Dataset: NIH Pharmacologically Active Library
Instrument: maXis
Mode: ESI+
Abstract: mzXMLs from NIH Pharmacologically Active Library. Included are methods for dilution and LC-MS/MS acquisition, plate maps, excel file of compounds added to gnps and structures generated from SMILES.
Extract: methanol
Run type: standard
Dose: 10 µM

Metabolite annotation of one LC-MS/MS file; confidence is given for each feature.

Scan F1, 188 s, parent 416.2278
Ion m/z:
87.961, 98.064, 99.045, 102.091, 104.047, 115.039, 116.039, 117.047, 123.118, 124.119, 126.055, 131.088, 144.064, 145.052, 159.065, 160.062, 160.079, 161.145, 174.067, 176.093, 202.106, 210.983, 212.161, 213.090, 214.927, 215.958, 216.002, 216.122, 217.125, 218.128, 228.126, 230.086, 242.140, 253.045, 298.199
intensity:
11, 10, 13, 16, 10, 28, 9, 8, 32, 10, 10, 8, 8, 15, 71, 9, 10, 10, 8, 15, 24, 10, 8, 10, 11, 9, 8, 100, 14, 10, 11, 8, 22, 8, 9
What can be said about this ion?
Ion C20H34NO8+, likely [M+H]+ of C20H33NO8; structure open. (p = 0.93).
Candidates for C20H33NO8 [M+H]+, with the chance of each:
- 0.17 COC(=O)CCC(=O)OCCN1C(C)(C)CC(OC(=O)CCC(=O)O)CC1(C)C (in silico)
- 0.83 something else
Peaks:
- 99.045 C5H7O2+
- 102.091 C5H12NO+
- 115.039 C5H7O3+
- 123.118 C9H15+
- 126.055 C6H8NO2+
- 144.064 C6H10NO3+
- 159.065 C7H11O4+
- 202.106 C9H16NO4+
- 213.090 C14H13O2+
- 216.122 C10H18NO4+
- 230.086 C6H16NO8+
- 242.140 C12H20NO4+
- 298.199 C16H28NO4+

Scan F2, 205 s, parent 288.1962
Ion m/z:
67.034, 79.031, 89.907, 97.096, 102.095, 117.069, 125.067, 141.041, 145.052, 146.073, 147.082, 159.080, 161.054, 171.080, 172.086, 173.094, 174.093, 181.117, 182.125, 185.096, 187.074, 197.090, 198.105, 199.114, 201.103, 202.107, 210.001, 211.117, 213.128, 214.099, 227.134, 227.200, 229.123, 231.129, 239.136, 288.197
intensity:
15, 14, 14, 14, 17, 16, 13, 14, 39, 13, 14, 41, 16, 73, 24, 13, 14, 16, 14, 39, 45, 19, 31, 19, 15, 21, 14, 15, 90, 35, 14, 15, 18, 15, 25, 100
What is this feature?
Composition C18H26NO2+; not identified further. (p = 0.93).
Peaks:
- 117.069 C9H9+
- 147.082 C10H11O+
- 159.080 C11H11O+
- 171.080 C12H11O+
- 173.094 C12H13O+
- 185.096 C13H13O+
- 187.074 C12H11O2+
- 199.114 C14H15O+ (C4H11NO lost)
- 213.128 C15H17O+ (C3H9NO lost)
- 229.123 C15H17O2+ (C3H9N lost)
- 288.197 C18H26NO2+ precursor

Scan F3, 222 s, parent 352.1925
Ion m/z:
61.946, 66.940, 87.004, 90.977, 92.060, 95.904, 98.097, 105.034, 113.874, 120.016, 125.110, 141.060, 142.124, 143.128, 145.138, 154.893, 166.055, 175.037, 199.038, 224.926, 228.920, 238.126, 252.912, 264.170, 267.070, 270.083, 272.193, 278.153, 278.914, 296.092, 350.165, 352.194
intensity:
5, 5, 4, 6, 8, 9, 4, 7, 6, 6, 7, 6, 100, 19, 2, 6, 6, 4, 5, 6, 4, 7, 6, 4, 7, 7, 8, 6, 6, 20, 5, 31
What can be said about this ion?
Composition C22H26NO3+; not identified further. Class: Benzene and substituted derivatives. (p = 0.95).
Peaks:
- 105.034 C7H5O+
- 142.124 C8H16NO+
- 175.037 C10H7O3+
- 199.038 C12H7O3+
- 278.153 C19H20NO+ (C3H6O2 lost)
- 352.194 C22H26NO3+ precursor

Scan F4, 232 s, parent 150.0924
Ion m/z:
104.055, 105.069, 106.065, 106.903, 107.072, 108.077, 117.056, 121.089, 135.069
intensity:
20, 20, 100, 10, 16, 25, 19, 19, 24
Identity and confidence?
Ion C9H12NO+, likely [M+H]+ of C9H11NO; structure open. (p = 0.94).
Candidates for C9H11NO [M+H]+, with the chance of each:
- 0.33 N-(2,4-Dimethylphenyl)formamide, Cc1ccc(NC=O)c(C)c1
- 0.10 4-(Dimethylamino)benzaldehyde, CN(C)c1ccc(C=O)cc1
- 0.57 something else
Peaks:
- 105.069 C8H9+ (CH3NO lost)
- 106.065 C7H8N+ (C2H4O lost)

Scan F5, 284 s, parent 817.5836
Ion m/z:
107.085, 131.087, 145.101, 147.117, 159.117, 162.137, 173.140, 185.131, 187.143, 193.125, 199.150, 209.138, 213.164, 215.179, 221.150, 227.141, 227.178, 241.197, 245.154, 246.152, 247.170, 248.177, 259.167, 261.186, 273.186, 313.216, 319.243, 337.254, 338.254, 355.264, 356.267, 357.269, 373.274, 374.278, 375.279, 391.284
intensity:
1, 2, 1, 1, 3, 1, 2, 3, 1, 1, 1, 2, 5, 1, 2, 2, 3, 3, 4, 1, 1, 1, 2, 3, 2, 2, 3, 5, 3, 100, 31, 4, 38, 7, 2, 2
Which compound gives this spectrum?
Composition C48H81O10+; not identified further. Class: Steroids and steroid derivatives. (p = 1.00).
Candidates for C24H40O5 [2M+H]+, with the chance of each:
- 0.30 cholic acid, CC(CCC(=O)O)C1CCC2C3C(O)CC4CC(O)CCC4(C)C3CC(O)C12C
- 0.70 something else
Peaks:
- 213.164 C16H21+
- 355.264 C24H35O2+
- 373.274 C24H37O3+
